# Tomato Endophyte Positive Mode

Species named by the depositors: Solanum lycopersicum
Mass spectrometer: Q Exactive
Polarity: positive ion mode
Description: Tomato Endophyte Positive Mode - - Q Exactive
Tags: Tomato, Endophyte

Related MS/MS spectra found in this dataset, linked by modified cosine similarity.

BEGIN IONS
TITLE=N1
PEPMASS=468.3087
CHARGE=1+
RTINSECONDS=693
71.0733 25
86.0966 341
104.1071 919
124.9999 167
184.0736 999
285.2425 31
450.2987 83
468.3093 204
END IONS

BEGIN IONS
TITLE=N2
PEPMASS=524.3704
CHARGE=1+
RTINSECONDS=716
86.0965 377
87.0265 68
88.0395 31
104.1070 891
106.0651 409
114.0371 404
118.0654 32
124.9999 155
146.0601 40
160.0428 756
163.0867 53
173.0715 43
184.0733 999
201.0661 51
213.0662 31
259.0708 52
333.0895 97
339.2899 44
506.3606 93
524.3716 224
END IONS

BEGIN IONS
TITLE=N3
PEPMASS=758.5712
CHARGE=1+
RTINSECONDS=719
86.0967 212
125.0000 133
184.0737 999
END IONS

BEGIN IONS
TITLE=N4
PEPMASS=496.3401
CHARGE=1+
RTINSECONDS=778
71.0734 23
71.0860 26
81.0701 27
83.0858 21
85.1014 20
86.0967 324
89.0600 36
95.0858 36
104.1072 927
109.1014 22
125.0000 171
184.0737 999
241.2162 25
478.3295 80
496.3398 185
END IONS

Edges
N4 = N1 +C2H4 (28.0314)
N3 = N1 +C20H34O (290.2625)
N2 = N1 +C4H8 (56.0617)

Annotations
N1: Fragment formulas: 184.0736 C5H15NO4P+, 104.1071 C5H14NO+, 86.0966 C5H12N+. [M+H]+ of LPC 14:0, C22H46NO7P (rule-based lipid annotation). Branching and the place of the chain on the backbone are not determined.
N4: Fragment formulas: 184.0737 C5H15NO4P+, 125.0000 C2H6O4P+, 104.1072 C5H14NO+, 86.0967 C5H12N+. lysophosphatidylcholine; LPC 16:0; C24H50NO7P; [M+H]+.
N3: Lipid: PC 34:2 (C42H80NO8P, [M+H]+). Only the total of carbons and double bonds is known.
N2: LPC 18:0, C26H54NO7P, [M+H]+; lysophosphatidylcholine by its class-specific fragments.
